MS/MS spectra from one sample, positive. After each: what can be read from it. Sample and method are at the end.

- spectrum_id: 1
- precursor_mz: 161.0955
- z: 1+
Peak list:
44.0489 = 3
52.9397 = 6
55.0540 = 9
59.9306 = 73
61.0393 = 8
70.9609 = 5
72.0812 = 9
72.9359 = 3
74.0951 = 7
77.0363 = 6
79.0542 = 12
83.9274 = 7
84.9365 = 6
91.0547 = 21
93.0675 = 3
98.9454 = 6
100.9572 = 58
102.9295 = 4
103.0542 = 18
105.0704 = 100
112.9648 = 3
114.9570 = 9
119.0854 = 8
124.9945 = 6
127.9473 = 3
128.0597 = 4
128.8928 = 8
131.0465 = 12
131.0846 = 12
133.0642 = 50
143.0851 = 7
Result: Ion formula C11H13O+; adduct and structure open. Estimated probability 0.94.
Fragment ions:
- 143.0851 = C11H11+
- 133.0642 = C9H9O+
- 131.0846 = C10H11+
- 119.0854 = C9H11+
- 105.0704 = C8H9+
- 103.0542 = C8H7+
- 91.0547 = C7H7+
- 79.0542 = C6H7+
- 55.0540 = C4H7+

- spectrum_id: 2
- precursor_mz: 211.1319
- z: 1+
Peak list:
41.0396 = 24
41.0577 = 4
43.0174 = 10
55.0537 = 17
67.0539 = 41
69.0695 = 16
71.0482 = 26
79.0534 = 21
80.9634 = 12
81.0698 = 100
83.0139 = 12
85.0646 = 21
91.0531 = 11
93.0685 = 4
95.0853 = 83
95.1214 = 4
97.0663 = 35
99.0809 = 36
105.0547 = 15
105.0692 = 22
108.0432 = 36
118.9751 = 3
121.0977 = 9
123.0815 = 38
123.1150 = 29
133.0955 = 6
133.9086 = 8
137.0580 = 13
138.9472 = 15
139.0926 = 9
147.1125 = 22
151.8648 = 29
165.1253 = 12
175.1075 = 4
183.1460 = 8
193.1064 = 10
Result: Ion formula C12H19O3+; adduct and structure open. Estimated probability 1.00.
Fragment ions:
- 105.0692 = C8H9+
- 105.0547 = C4H9O3+
- 99.0809 = C6H11O+
- 95.0853 = C7H11+
- 85.0646 = C5H9O+
- 81.0698 = C6H9+
- 79.0534 = C6H7+
- 71.0482 = C4H7O+
- 69.0695 = C5H9+
- 67.0539 = C5H7+
- 55.0537 = C4H7+
- 43.0174 = C2H3O+

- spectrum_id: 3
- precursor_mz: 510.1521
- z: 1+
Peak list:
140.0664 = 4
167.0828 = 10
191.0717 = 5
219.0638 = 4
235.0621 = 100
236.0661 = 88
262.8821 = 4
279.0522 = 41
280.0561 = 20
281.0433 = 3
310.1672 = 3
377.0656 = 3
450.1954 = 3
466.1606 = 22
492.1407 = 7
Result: C23H21FN7O6+ fits the precursor and fragments; [M+H]+ of C23H20FN7O6. Structure not assigned.
Fragment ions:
- 492.1407 = C23H19FN7O5+
- 466.1606 = C22H21FN7O4+
- 236.0661 = C10H10N3O4+
- 167.0828 = C5H12FN2O3+

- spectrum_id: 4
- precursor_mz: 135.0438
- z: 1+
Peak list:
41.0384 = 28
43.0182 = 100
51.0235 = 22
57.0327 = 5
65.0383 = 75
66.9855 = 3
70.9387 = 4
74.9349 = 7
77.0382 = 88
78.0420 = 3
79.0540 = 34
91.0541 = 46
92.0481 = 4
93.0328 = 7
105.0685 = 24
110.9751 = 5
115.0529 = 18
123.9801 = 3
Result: Ion formula C8H7O2+; adduct and structure open. Estimated probability 1.00.
Fragment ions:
- 93.0328 = C6H5O+
- 91.0541 = C7H7+
- 79.0540 = C6H7+
- 77.0382 = C6H5+
- 65.0383 = C5H5+
- 51.0235 = C4H3+
- 43.0182 = C2H3O+

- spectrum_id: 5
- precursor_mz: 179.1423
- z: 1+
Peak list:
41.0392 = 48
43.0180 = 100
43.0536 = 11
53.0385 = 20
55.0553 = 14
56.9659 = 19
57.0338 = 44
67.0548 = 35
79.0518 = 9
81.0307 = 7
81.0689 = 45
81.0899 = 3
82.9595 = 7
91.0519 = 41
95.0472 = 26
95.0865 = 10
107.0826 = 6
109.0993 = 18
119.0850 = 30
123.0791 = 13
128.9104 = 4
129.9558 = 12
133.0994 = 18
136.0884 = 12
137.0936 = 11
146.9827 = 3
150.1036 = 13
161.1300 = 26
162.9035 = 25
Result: Ion formula C12H19O+; adduct and structure open. Estimated probability 0.98.
Fragment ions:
- 150.1036 = C10H14O+•
- 136.0884 = C9H12O+•
- 119.0850 = C9H11+
- 81.0689 = C6H9+
- 67.0548 = C5H7+
- 57.0338 = C3H5O+
- 53.0385 = C4H5+
- 43.0536 = C3H7+
- 43.0180 = C2H3O+
- 41.0392 = C3H5+

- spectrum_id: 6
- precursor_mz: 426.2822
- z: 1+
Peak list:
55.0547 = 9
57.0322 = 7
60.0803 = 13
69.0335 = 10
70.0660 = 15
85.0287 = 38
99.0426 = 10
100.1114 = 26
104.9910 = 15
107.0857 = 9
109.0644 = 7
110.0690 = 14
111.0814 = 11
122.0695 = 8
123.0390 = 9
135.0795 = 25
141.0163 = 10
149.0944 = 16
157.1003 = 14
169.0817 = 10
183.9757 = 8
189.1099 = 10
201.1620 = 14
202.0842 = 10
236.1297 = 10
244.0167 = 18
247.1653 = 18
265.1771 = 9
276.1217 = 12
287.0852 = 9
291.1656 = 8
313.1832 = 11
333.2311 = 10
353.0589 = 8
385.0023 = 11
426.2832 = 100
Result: CAR 16:3;O2, C23H39NO6, [M+H]+; acylcarnitine by its class-specific fragments.
Fragment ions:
- 426.2832 = C23H40NO6+ precursor
- 333.2311 = C20H31NO3+•
- 157.1003 = C12H13+
- 135.0795 = C9H11O+
- 109.0644 = C7H9O+
- 107.0857 = C8H11+
- 100.1114 = C6H14N+
- 85.0287 = C4H5O2+
- 69.0335 = C4H5O+
- 60.0803 = C3H10N+
- 55.0547 = C4H7+

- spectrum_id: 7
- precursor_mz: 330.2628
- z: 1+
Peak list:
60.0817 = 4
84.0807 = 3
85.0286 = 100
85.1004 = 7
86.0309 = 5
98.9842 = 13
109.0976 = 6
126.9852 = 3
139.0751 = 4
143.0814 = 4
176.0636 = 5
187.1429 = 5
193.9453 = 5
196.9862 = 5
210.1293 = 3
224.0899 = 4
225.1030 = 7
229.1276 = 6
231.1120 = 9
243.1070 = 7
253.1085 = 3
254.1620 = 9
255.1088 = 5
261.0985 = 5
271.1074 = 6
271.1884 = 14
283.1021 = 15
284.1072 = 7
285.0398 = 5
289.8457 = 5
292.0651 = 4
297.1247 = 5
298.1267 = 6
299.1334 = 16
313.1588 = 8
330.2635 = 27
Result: [M+H]+ of CAR 11:0, C18H35NO4 (rule-based lipid annotation).
Fragment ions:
- 330.2635 = C18H36NO4+ precursor
- 139.0751 = C8H11O2+
- 85.1004 = C6H13+
- 85.0286 = C4H5O2+
- 60.0817 = C3H10N+

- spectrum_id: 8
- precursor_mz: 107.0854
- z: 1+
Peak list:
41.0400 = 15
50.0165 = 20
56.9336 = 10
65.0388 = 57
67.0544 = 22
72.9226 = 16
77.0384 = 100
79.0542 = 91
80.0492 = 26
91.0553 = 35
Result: Ion formula C8H11+; adduct and structure open. Estimated probability 1.00.
Fragment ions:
- 79.0542 = C6H7+
- 77.0384 = C6H5+
- 67.0544 = C5H7+
- 65.0388 = C5H5+

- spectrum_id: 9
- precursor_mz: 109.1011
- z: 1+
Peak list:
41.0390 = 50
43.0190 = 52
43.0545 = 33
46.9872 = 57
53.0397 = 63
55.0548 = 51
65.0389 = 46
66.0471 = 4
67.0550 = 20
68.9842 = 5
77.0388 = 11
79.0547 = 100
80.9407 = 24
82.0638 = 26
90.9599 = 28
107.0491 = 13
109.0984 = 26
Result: Ion formula C8H13+; adduct and structure open. Estimated probability 0.95.
Fragment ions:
- 79.0547 = C6H7+
- 67.0550 = C5H7+
- 65.0389 = C5H5+
- 55.0548 = C4H7+
- 43.0545 = C3H7+
- 41.0390 = C3H5+

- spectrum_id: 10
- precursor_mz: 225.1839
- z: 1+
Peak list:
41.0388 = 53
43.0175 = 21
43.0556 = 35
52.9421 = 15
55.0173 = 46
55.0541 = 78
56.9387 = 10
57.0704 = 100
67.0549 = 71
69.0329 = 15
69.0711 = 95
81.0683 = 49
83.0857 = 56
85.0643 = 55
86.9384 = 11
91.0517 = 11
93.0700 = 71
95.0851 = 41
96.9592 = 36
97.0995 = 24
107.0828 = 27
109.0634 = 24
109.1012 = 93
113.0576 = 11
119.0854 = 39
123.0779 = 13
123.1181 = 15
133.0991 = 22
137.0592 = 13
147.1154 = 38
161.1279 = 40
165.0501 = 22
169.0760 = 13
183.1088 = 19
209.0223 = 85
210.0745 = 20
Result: Ion formula C14H25O2+; adduct and structure open. Estimated probability 0.99.
Fragment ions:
- 119.0854 = C9H11+
- 109.1012 = C8H13+
- 95.0851 = C7H11+
- 93.0700 = C7H9+
- 85.0643 = C5H9O+
- 83.0857 = C6H11+
- 69.0329 = C4H5O+
- 67.0549 = C5H7+
- 57.0704 = C4H9+
- 55.0541 = C4H7+
- 55.0173 = C3H3O+
- 43.0175 = C2H3O+
- 41.0388 = C3H5+

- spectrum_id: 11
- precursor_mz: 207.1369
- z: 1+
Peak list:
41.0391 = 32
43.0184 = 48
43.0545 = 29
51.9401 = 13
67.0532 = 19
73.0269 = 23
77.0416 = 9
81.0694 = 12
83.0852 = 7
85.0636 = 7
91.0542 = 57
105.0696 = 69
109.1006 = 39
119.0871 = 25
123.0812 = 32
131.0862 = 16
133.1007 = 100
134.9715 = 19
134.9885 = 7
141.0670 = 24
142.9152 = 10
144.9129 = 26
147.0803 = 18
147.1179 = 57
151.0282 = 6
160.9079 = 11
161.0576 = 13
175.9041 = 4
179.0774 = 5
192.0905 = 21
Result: Ion formula C13H19O2+; adduct and structure open. Estimated probability 1.00.
Fragment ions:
- 147.0803 = C10H11O+
- 133.1007 = C10H13+
- 131.0862 = C10H11+
- 123.0812 = C8H11O+
- 109.1006 = C8H13+
- 105.0696 = C8H9+
- 91.0542 = C7H7+
- 83.0852 = C6H11+
- 81.0694 = C6H9+
- 67.0532 = C5H7+
- 43.0545 = C3H7+
- 43.0184 = C2H3O+
- 41.0391 = C3H5+

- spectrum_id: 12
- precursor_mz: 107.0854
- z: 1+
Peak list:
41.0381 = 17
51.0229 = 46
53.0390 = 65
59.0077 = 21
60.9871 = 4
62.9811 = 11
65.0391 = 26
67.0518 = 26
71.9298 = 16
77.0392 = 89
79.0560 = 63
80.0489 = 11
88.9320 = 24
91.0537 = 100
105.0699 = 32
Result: Ion formula C8H11+; adduct and structure open. Estimated probability 1.00.
Fragment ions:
- 91.0537 = C7H7+
- 77.0392 = C6H5+
- 65.0391 = C5H5+
- 53.0390 = C4H5+
- 51.0229 = C4H3+
- 41.0381 = C3H5+

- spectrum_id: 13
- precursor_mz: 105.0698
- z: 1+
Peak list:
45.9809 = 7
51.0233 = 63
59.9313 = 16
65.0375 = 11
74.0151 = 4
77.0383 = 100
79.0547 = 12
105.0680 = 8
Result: Ion formula C8H9+; adduct and structure open. Estimated probability 1.00.
Fragment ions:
- 79.0547 = C6H7+
- 77.0383 = C6H5+
- 65.0375 = C5H5+
- 51.0233 = C4H3+

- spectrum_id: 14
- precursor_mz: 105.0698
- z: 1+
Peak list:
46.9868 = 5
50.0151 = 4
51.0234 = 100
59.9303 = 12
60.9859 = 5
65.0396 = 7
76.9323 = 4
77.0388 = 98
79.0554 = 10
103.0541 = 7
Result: Ion formula C8H9+; adduct and structure open. Estimated probability 1.00.
Fragment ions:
- 77.0388 = C6H5+
- 51.0234 = C4H3+

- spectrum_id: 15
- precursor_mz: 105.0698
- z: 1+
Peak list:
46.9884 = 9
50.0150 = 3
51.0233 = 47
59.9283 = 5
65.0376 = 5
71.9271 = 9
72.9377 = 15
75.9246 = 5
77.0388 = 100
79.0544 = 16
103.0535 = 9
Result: Ion formula C8H9+; adduct and structure open. Estimated probability 1.00.
Fragment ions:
- 79.0544 = C6H7+
- 77.0388 = C6H5+
- 65.0376 = C5H5+
- 51.0233 = C4H3+

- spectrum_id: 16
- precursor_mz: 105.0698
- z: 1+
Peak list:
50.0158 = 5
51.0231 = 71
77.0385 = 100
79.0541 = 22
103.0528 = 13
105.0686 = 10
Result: Ion formula C8H9+; adduct and structure open. Estimated probability 1.00.
Fragment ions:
- 105.0686 = C8H9+ precursor
- 79.0541 = C6H7+
- 77.0385 = C6H5+
- 51.0231 = C4H3+

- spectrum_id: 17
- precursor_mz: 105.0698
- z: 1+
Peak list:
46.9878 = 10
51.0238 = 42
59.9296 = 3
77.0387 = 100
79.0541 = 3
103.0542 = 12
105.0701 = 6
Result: Ion formula C8H9+; adduct and structure open. Estimated probability 1.00.
Fragment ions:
- 105.0701 = C8H9+ precursor
- 77.0387 = C6H5+
- 51.0238 = C4H3+

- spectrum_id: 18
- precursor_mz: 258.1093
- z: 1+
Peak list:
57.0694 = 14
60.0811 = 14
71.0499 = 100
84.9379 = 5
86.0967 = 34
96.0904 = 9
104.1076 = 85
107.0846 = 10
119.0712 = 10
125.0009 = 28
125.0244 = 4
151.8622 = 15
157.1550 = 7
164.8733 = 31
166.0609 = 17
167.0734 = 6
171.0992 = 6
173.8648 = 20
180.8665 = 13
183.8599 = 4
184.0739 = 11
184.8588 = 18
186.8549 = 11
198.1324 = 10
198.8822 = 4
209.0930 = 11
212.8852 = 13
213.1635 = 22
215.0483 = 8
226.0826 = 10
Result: Ion formula C8H21NO6P+; adduct and structure open. Class: Glycerophospholipids. Estimated probability 0.95.
Fragment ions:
- 226.0826 = C7H17NO5P+
- 184.0739 = C5H15NO4P+
- 107.0846 = C8H11+
- 104.1076 = C5H14NO+
- 86.0967 = C5H12N+
- 71.0499 = C4H7O+
- 60.0811 = C3H10N+
- 57.0694 = C4H9+

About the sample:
Species: Homo sapiens
MS platform: 6545 Q-TOF LC/MS
Study: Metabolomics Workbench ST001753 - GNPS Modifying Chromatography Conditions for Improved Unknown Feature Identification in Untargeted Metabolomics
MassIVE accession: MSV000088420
